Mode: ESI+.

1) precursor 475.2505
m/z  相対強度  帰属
475.251  100  C21H40NaO10+ (precursor)
215.128  13  C11H19O4+
189.112  3  C9H17O4+
213.112  2  C11H17O4+
125.096  2  C8H13O+
458.238  2
182.117  2
228.123  2
216.131  2
175.096  2  C8H15O4+
89.060  2  C4H9O2+
245.138  2  C12H21O5+
227.127  2  C12H19O4+
83.085  1  C6H11+
200.128  1
97.101  1  C7H13+
231.122  1  C11H19O5+
287.146  1  C12H24NaO6+ loss of C9H16O4
201.112  1  C10H17O4+
133.086  1  C6H13O3+
186.112  1
111.080  1  C7H11O+
284.148  1
214.107  1
302.159  1
229.143  1  C12H21O4+
168.102  1
95.086  1  C7H11+
Interpretation: Likely formula C21H40O10 ([M+Na]+, ion C21H40NaO10+). Another ion of the same compound would help confirm this. (p = 0.91). Observed at 4.2 min.

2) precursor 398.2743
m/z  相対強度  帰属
131.070  100  C6H11O3+
59.049  68  C3H7O+
103.075  14  C5H11O2+
117.091  8  C6H13O2+
381.248  7  C18H37O8+ loss of NH3
189.112  7  C9H17O4+
132.074  4
175.133  3
101.060  3
85.065  2
87.044  2
296.222  2
100.076  2
81.070  2
Interpretation: Likely formula C18H36O8 ([M+NH4]+, ion C18H40NO8+). (p = 0.98). Observed at 4.2 min.
Chance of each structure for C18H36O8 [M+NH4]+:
- CC(O)COC(C)COC(C)COC(C)COC(C)COC(C)C(=O)O (in silico), p=20%
- CC(O)COC(C)COC(C)COC(C)C(=O)OC(C)COC(C)CO, p=3%
- something else, p=77%

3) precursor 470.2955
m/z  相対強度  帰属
215.128  100  C11H19O4+
435.258  13  C21H39O9+ loss of H2O + NH3
259.154  11
89.060  9  C4H9O2+
303.180  8
216.131  7
125.096  5  C8H13O+
133.086  5  C6H13O3+
347.206  4
97.101  4
189.112  3
225.073  2
436.263  2
429.143  2
453.271  2
197.117  2
Interpretation: Likely formula C21H40O10 ([M+NH4]+, ion C21H44NO10+). (p = 0.95). Observed at 4.2 min.
Chance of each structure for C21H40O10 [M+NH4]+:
- O=C(O)CCCCCCCC(=O)OCCOCCOCCOCCOCCOCCO (in silico), p=21%
- something else, p=79%

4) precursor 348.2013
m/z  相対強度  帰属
313.164  100  C16H25O6+ loss of H2O + NH3
111.044  94  C6H7O2+
295.154  73  C16H23O5+ loss of 2 H2O + NH3
185.117  64  C10H17O3+ loss of C6H13NO4
167.070  60  C9H11O3+ loss of C7H19NO4
167.107  51  C10H15O2+ loss of C6H15NO5
143.070  50  C7H11O3+
201.112  49  C10H17O4+ loss of C6H13NO3
129.054  43  C6H9O3+
139.112  41  C9H15O+
277.143  36  C16H21O4+ loss of H9NO3
101.060  33  C5H9O2+
139.075  31  C8H11O2+
107.085  30  C8H11+
149.096  30  C10H13O+ loss of C6H17NO6
147.065  25  C6H11O4+
129.091  23  C7H13O2+
157.086  20  C8H13O3+ loss of C8H17NO4
93.070  15  C7H9+
99.044  15  C5H7O2+
83.049  13  C5H7O+
111.080  13  C7H11O+
121.101  13  C9H13+
55.055  12  C4H7+
69.070  12  C5H9+
85.028  12  C4H5O2+
305.173  11
97.065  10  C6H9O+
Interpretation: Likely formula C16H26O7 ([M+NH4]+, ion C16H30NO7+). (p = 0.99). Observed at 4.2 min.

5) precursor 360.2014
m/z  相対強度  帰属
256.227  100
111.044  65  C6H7O2+
76.039  62  C2H6NO2+
129.055  57  C6H9O3+
101.060  55  C5H9O2+
139.112  51  C9H15O+
238.216  43  C15H28NO+ loss of C2H2O6
303.180  38  C15H27O6+ loss of C2H3NO
342.191  38  C17H28NO6+ loss of H2O
147.065  36  C6H11O4+
157.122  35  C9H17O2+
83.085  31  C6H11+
329.101  25
232.154  25  C11H22NO4+ loss of C6H8O3
121.101  24  C9H13+
257.230  23
69.070  23  C5H9+
81.070  23  C6H9+
111.080  22  C7H11O+
175.097  21  C8H15O4+ loss of C9H15NO3
95.085  20  C7H11+
55.055  20  C4H7+
167.070  20  C9H11O3+ loss of C8H19NO4
93.070  19  C7H9+
83.049  17  C5H7O+
214.144  16  C11H20NO3+ loss of C6H10O4
267.159  16  C15H23O4+ loss of C2H7NO3
314.196  15  C16H28NO5+ loss of CH2O2
Interpretation: Likely formula C17H29NO7 ([M+H]+, ion C17H30NO7+). (p = 0.99). Observed at 4.2 min.

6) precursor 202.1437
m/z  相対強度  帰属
76.039  100  C2H6NO2+ loss of C8H14O
57.070  67  C4H9+ loss of C6H11NO3
127.112  40  C8H15O+ loss of C2H5NO2
109.101  9  C8H13+ loss of C2H7NO3
67.054  4  C5H7+ loss of C5H13NO3
111.044  3
129.055  3
101.060  3
81.070  2
Interpretation: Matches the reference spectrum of Capryloylglycine. Formula C10H19NO3, ion [M+H]+, structure CCCCCCCC(O)=NCC(=O)O. No standard was run, so an isomer is possible. Observed at 4.2 min.

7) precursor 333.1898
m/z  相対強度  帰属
123.117  100  C9H15+
169.122  100  C10H17O2+ loss of C6H12O5
151.112  95  C10H15O+ loss of C6H14O6
133.101  93  C10H13+
81.070  92  C6H9+
129.055  74  C6H9O3+
137.060  73  C8H9O2+ loss of C8H20O5
111.044  72  C6H7O2+
101.060  68  C5H9O2+
109.101  66  C8H13+
147.065  62  C6H11O4+ loss of C10H18O3
91.054  62  C7H7+
97.065  58  C6H9O+
67.054  51  C5H7+
171.138  49  C10H19O2+ loss of C6H10O5
85.065  48  C5H9O+
149.060  46  C9H9O2+ loss of C7H20O5
167.070  42  C9H11O3+ loss of C7H18O4
297.170  38  C16H25O5+ loss of 2 H2O
187.133  36  C10H19O3+ loss of C6H10O4
279.159  34  C16H23O4+ loss of 3 H2O
197.153  29  C12H21O2+ loss of C4H8O5
240.196  29
95.085  28  C7H11+
107.086  27  C8H11+
83.085  26  C6H11+
111.080  26  C7H11O+
129.091  26  C7H13O2+
Interpretation: Likely formula C16H28O7 ([M+H]+, ion C16H29O7+). (p = 0.82). Observed at 4.2 min.

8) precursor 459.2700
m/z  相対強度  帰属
154.123  100  C9H16NO+
416.264  51  C21H38NO7+ loss of HNCO
245.138  21  C12H21O5+
125.096  19  C8H13O+
189.112  16  C9H17O4+
441.259  15  C22H37N2O7+ loss of H2O
109.101  14  C8H13+
228.159  12  C12H22NO3+
247.026  12
398.254  11  C21H36NO6+ loss of CH3NO2
227.128  11  C12H19O4+
137.096  11  C9H13O+
261.042  10
172.133  9  C9H18NO2+
89.060  9  C4H9O2+
417.268  9
271.165  8  C13H23N2O4+ loss of C9H16O4
97.101  8  C7H13+
197.129  8  C10H17N2O2+
95.086  8  C7H11+
246.170  7  C12H24NO4+
83.085  7  C6H11+
381.227  7  C21H33O6+ loss of CH6N2O2
441.121  6
107.085  6  C8H11+
111.080  6  C7H11O+
155.126  6
56.050  6  C3H6N+
Interpretation: Likely formula C22H38N2O8 ([M+H]+, ion C22H39N2O8+). (p = 0.91). Observed at 4.3 min.

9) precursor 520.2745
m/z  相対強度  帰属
194.117  100  C11H16NO2+
212.128  95  C11H18NO3+
258.133  78  C12H20NO5+
60.045  68  C2H6NO+
502.264  56  C24H40NO10+ loss of H2O
227.128  45  C12H19O4+
125.096  37  C8H13O+
189.112  37  C9H17O4+
245.138  37  C12H21O5+
240.123  35  C12H18NO4+
484.254  34  C24H38NO9+ loss of 2 H2O
106.050  29  C3H8NO3+
332.170  27  C15H26NO7+ loss of C9H16O4
97.101  23  C7H13+
314.159  20  C15H24NO6+
89.060  20  C4H9O2+
230.138  20  C11H20NO4+
296.149  13  C15H22NO5+
133.086  11  C6H13O3+
107.085  10  C8H11+
503.266  10
83.086  9  C6H11+
87.044  8  C4H7O2+
166.122  8  C10H16NO+
222.112  8  C12H16NO3+
95.085  7  C7H11+
153.091  7  C9H13O2+
331.136  7
Interpretation: Ion formula probably C24H42NO11+. (p = 0.83). Observed at 4.3 min.

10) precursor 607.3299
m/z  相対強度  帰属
607.330  100  C27H52NaO13+ (precursor)
89.060  21  C4H9O2+
133.086  10  C6H13O3+
177.112  4  C8H17O4+
87.044  4  C4H7O2+
73.028  3  C3H5O2+
73.065  2  C4H9O+
80.054  1
188.103  1
419.224  1  C18H36NaO9+ loss of C9H16O4
166.089  1
59.049  1  C3H7O+
102.067  1
210.116  1
221.138  1  C10H21O5+
90.063  1
86.096  1
227.127  1
134.089  1
175.096  1
139.076  1
283.175  1
125.096  1
124.080  1
131.070  1
144.077  1
189.112  1
589.297  1
Interpretation: Likely formula C27H52O13 ([M+Na]+, ion C27H52NaO13+). Another ion of the same compound would help confirm this. (p = 0.92). Observed at 4.3 min.

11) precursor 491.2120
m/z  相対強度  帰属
359.170  100  C17H27O8+ loss of C5H8O4
213.112  82  C11H17O4+
175.097  57  C8H15O4+
231.123  40  C11H19O5+
83.086  37  C6H11+
345.154  34  C16H25O8+ loss of C6H10O4
189.112  33  C9H17O4+
111.080  30  C7H11O+
111.044  29  C6H7O2+
125.096  28  C8H13O+
185.081  28  C9H13O4+
227.127  27  C12H19O4+
129.055  26  C6H9O3+
101.060  24  C5H9O2+
245.138  22  C12H21O5+
203.091  22  C9H15O5+
200.128  21
228.123  20
472.252  19
157.086  18  C8H13O3+
473.253  18
182.117  17
341.159  16  C17H25O7+ loss of C5H10O5
317.123  16  C14H21O8+ loss of C8H14O4
97.101  14  C7H13+
86.096  13
115.039  13  C5H7O3+
55.055  13  C4H7+
Interpretation: Level 4: C22H35O12+. Observed at 4.3 min.

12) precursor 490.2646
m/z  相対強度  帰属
189.112  100  C9H17O4+
228.123  68  C11H18NO4+
182.118  66  C10H16NO2+
227.128  56  C12H19O4+
245.138  55  C12H21O5+
125.096  51  C8H13O+
472.254  47  C23H38NO9+ loss of H2O
200.128  45  C10H18NO3+
97.101  29  C7H13+
284.149  24  C14H22NO5+
302.160  24  C14H24NO6+ loss of C9H16O4
171.101  18  C9H15O3+
83.085  16  C6H11+
107.085  13  C8H11+
213.112  12  C11H17O4+
210.112  11  C11H16NO3+
153.091  10  C9H13O2+
454.244  10  C23H36NO8+ loss of 2 H2O
473.257  9
165.091  9  C10H13O2+
175.097  9  C8H15O4+
55.054  8  C4H7+
359.170  8  C17H27O8+ loss of C6H13NO2
111.080  8  C7H11O+
81.070  8  C6H9+
135.080  7  C9H11O+
246.137  7
67.054  7  C5H7+
Interpretation: Ion formula C23H40NO10+; adduct and structure open. Likely class: Carboxylic acids and derivatives. (p = 0.99). Observed at 4.4 min.

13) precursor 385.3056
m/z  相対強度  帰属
282.243  100  C17H32NO2+ loss of C4H9NO2
283.246  11
307.096  3
243.195  3
385.307  2  C21H41N2O4+ (precursor)
Interpretation: Likely formula C21H40N2O4 ([M+H]+, ion C21H41N2O4+). (p = 0.73). Observed at 4.4 min.

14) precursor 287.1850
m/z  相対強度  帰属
287.185  100  C15H27O5+ (precursor)
149.132  83  C11H17+ loss of C4H10O5
231.159  82  C12H23O4+ loss of C3H4O
167.143  43  C11H19O+ loss of C4H8O4
113.060  39  C6H9O2+ loss of C9H18O3
83.085  37  C6H11+
81.070  31  C6H9+
69.070  23  C5H9+
93.070  20  C7H9+ loss of C8H18O5
95.085  19  C7H11+ loss of C8H16O5
67.054  17  C5H7+
97.065  17  C6H9O+ loss of C9H18O4
107.085  17  C8H11+ loss of C7H16O5
111.080  16  C7H11O+ loss of C8H16O4
57.034  14  C3H5O+
121.101  14  C9H13+ loss of C6H14O5
159.117  13  C12H15+ loss of C3H12O5
109.101  12  C8H13+ loss of C7H14O5
223.169  11  C14H23O2+ loss of CH2O2 + H2O
97.101  10  C7H13+ loss of C8H14O5
55.055  10  C4H7+
125.096  10  C8H13O+ loss of C7H14O4
269.174  8  C15H25O4+ loss of H2O
135.117  8  C10H15+ loss of C5H12O5
177.127  8  C12H17O+ loss of C3H10O4
195.138  8  C12H19O2+ loss of C3H8O3
101.060  8  C5H9O2+ loss of C10H18O3
71.049  8  C4H7O+
Interpretation: Level 3: related to the [M+H]+ ion of Dodecanedioic acid, O=C(O)CCCCCCCCCCC(=O)O, with +C3H4O (+56.0262 Da). (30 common, 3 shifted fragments) Formula C15H26O5, [M+H]+. The link is tentative. Observed at 4.5 min.

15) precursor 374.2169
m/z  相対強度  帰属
76.039  100  C2H6NO2+
111.044  98  C6H7O2+
129.055  94  C6H9O3+
153.127  72  C10H17O+
101.060  72  C5H9O2+
356.206  66  C18H30NO6+ loss of H2O
147.065  66  C6H11O4+
171.138  65  C10H19O2+
299.185  63  C16H27O5+ loss of C2H5NO2
160.097  56  C7H14NO3+
135.117  52  C10H15+
246.170  43  C12H24NO4+ loss of C6H8O3
317.196  35  C16H29O6+ loss of C2H3NO
228.159  33  C12H22NO3+ loss of C6H10O4
374.222  29
281.175  28  C16H25O4+ loss of C2H7NO3
69.070  27  C5H9+
81.070  24  C6H9+
328.212  24  C17H30NO5+ loss of CH2O2
125.096  23  C8H13O+
95.085  23  C7H11+
83.085  21  C6H11+
83.049  21  C5H7O+
107.085  21  C8H11+
55.054  20  C4H7+
97.065  20  C6H9O+
97.101  18  C7H13+
111.080  17  C7H11O+
Interpretation: Likely formula C18H31NO7 ([M+H]+, ion C18H32NO7+). (p = 0.96). Observed at 4.5 min.

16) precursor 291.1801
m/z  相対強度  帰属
173.081  100  C8H13O4+ loss of C6H14O2
89.060  46  C4H9O2+
163.133  46  C8H19O3+ loss of C6H8O3
105.070  45  C8H9+ loss of C6H18O6
155.070  30  C8H11O3+ loss of C6H16O3
125.096  27  C8H13O+ loss of C6H14O5
111.044  26  C6H7O2+ loss of C8H20O4
81.070  25  C6H9+
107.070  21  C4H11O3+ loss of C10H16O3
101.060  20  C5H9O2+ loss of C9H18O4
97.101  20  C7H13+ loss of C7H14O6
57.070  20  C4H9+
273.186  18
67.054  17  C5H7+
55.054  17  C4H7+
141.127  16  C9H17O+ loss of C5H10O5
85.065  16  C5H9O+
95.086  15  C7H11+ loss of C7H16O6
145.122  15  C8H17O2+ loss of C6H10O4
113.060  14  C6H9O2+ loss of C8H18O4
129.055  14  C6H9O3+ loss of C8H18O3
83.086  13  C6H11+
123.117  13  C9H15+ loss of C5H12O6
107.085  13  C8H11+ loss of C6H16O6
109.101  13  C8H13+ loss of C6H14O6
163.112  13  C11H15O+ loss of C3H12O5
121.101  13  C9H13+ loss of C5H14O6
274.182  12
Interpretation: Likely formula C14H26O6 ([M+H]+, ion C14H27O6+). (p = 0.93). Observed at 4.6 min.
Chance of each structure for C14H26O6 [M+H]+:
- 6-[2-(2-butoxyethoxy)ethoxy]-6-oxohexanoic acid, CCCCOCCOCCOC(=O)CCCCC(=O)O, p=46%
- something else, p=54%

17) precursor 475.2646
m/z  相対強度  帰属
227.128  100  C12H19O4+
170.117  95  C9H16NO2+
189.112  55  C9H17O4+
125.096  51  C8H13O+
440.228  51  C22H34NO8+ loss of H2O + NH3
457.254  42  C22H37N2O8+ loss of H2O
97.101  29  C7H13+
245.138  29  C12H21O5+
397.222  23  C21H33O7+ loss of CH6N2O2
270.133  19  C13H20NO5+
153.091  17  C9H13O2+
287.160  17  C13H23N2O5+ loss of C9H16O4
107.085  16  C8H11+
213.125  16
61.040  12
83.085  11  C6H11+
152.107  11  C9H14NO+
171.101  10  C9H15O3+
135.080  10  C9H11O+
124.112  10  C8H14N+
441.231  9
67.054  9  C5H7+
231.136  9
55.055  8  C4H7+
228.131  8
81.070  7  C6H9+
458.253  7
109.101  6  C8H13+
Interpretation: Ion formula probably C22H39N2O9+. (p = 0.59). Observed at 4.7 min.

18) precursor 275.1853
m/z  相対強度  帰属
87.044  100  C4H7O2+ loss of C10H20O3
69.070  53  C5H9+
153.127  52  C10H17O+ loss of C4H10O4
115.039  33  C5H7O3+ loss of C9H20O2
135.117  32  C10H15+ loss of C4H12O5
83.085  24  C6H11+ loss of C8H16O5
171.138  17  C10H19O2+ loss of C4H8O3
95.085  11  C7H11+ loss of C7H16O5
57.070  11  C4H9+
97.065  10  C6H9O+ loss of C8H18O4
81.070  10  C6H9+ loss of C8H18O5
107.086  9  C8H11+ loss of C6H16O5
109.101  8  C8H13+ loss of C6H14O5
93.070  7  C7H9+ loss of C7H18O5
125.132  6  C9H17+ loss of C5H10O5
67.054  6  C5H7+
257.171  5
55.055  5  C4H7+
111.117  5  C8H15+ loss of C6H12O5
133.049  5  C5H9O4+ loss of C9H18O
101.060  5  C5H9O2+ loss of C9H18O3
97.101  5  C7H13+ loss of C7H14O5
111.080  5  C7H11O+ loss of C7H16O4
239.162  5
71.049  5  C4H7O+
143.143  4  C9H19O+ loss of C5H8O4
121.101  4  C9H13+ loss of C5H14O5
119.085  4  C9H11+ loss of C5H16O5
Interpretation: Likely formula C14H26O5 ([M+H]+, ion C14H27O5+). (p = 0.94). Observed at 4.7 min.

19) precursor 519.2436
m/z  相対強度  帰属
213.112  100  C11H17O4+
373.186  68  C18H29O8+ loss of C6H10O4
185.081  60  C9H13O4+
355.175  55  C18H27O7+ loss of C6H12O5
199.096  44  C10H15O4+
175.097  38  C8H15O4+
143.070  36  C7H11O3+
111.044  30  C6H7O2+
83.085  30  C6H11+
227.127  25  C12H19O4+
125.096  24  C8H13O+
231.123  24  C11H19O5+
359.170  22  C17H27O8+ loss of C7H12O4
245.137  21  C12H21O5+
345.154  21  C16H25O8+ loss of C8H14O4
101.060  20  C5H9O2+
129.055  20  C6H9O3+
111.080  20  C7H11O+
189.112  19  C9H17O4+
72.081  18
157.086  16  C8H13O3+
217.106  16  C10H17O5+
69.070  15  C5H9+
97.101  13  C7H13+
55.055  13  C4H7+
161.081  12  C7H13O4+
203.091  12  C9H15O5+
89.060  12  C4H9O2+
Interpretation: Ion formula probably C24H39O12+. (p = 0.63). Observed at 4.7 min.

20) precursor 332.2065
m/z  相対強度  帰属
187.133  100  C10H19O3+ loss of C6H11NO3
133.101  72  C10H13+ loss of C6H17NO6
151.112  67  C10H15O+ loss of C6H15NO5
315.180  56  C16H27O6+ loss of NH3
169.122  52  C10H17O2+ loss of C6H13NO4
279.159  39  C16H23O4+ loss of 2 H2O + NH3
137.060  22  C8H9O2+ loss of C8H21NO4
111.044  21  C6H7O2+
149.060  20  C9H9O2+ loss of C7H21NO4
167.070  19  C9H11O3+ loss of C7H19NO3
109.101  19  C8H13+
85.065  16  C5H9O+
297.170  15  C16H25O5+ loss of H2O + NH3
107.085  14  C8H11+
101.060  12  C5H9O2+
71.049  11  C4H7O+
129.055  10  C6H9O3+
91.054  10  C7H7+
81.070  9  C6H9+
288.099  9
93.070  7  C7H9+
145.086  7  C7H13O3+ loss of C9H17NO3
125.096  7  C8H13O+
95.086  7  C7H11+
173.081  7  C8H13O4+ loss of C8H17NO2
147.065  7  C6H11O4+ loss of C10H19NO2
127.075  6  C7H11O2+
188.136  6
Interpretation: Likely formula C16H26O6 ([M+NH4]+, ion C16H30NO6+). (p = 0.99). Observed at 4.7 min.

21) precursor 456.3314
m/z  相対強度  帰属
140.143  100  C9H18N+
58.065  95  C3H8N+
456.332  71  C25H46NO6+ (precursor)
438.321  43  C25H44NO5+ loss of H2O
123.117  14  C9H15+
81.070  9  C6H9+
84.081  6  C5H10N+
439.326  6
97.065  6  C6H9O+
141.147  5
95.085  4  C7H11+
59.049  4
125.096  3
227.128  3
83.085  3
167.106  3
67.054  3
203.128  3
97.101  3
189.112  3
69.070  2
111.080  2
107.085  2
101.060  2
89.060  2
121.101  2
109.101  2
93.070  2
Interpretation: Likely formula C25H45NO6 ([M+H]+, ion C25H46NO6+). (p = 0.71). Observed at 4.7 min.

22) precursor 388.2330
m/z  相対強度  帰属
76.039  100  C2H6NO2+
111.044  92  C6H7O2+
129.054  84  C6H9O3+
313.201  78  C17H29O5+ loss of C2H5NO2
370.222  72  C19H32NO6+ loss of H2O
101.060  71  C5H9O2+
149.132  68  C11H17+
147.065  63  C6H11O4+
185.153  60  C11H21O2+
167.143  53  C11H19O+
83.085  47  C6H11+
143.070  42  C7H11O3+
69.070  36  C5H9+
81.070  35  C6H9+
260.186  35  C13H26NO4+ loss of C6H8O3
125.096  34  C8H13O+
95.085  33  C7H11+
295.191  28  C17H27O4+ loss of C2H7NO3
97.101  28  C7H13+
172.097  28  C8H14NO3+
107.086  27  C8H11+
55.055  27  C4H7+
342.227  24  C18H32NO5+ loss of CH2O2
93.070  24  C7H9+
269.211  24  C16H29O3+ loss of C3H5NO4
111.080  23  C7H11O+
242.174  23  C13H24NO3+ loss of C6H10O4
200.091  23  C9H14NO4+ loss of C10H20O3
Interpretation: Likely formula C19H33NO7 ([M+H]+, ion C19H34NO7+). (p = 1.00). Observed at 4.8 min.
Chance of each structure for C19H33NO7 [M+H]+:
- O=C(O)CCCCC(=O)OCCCCCCCCCCC(=O)NCC(=O)O (in silico), p=15%
- something else, p=85%

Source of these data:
Source given for the study: built environment
Instrument: Q Exactive
This injection: material: metal surface swab; extract: 50% ethanol; setting: research building; surface location: stair_handrail; method: C18 positive ESI Q Exactive Plus
Study: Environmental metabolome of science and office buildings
Keywords: built environment
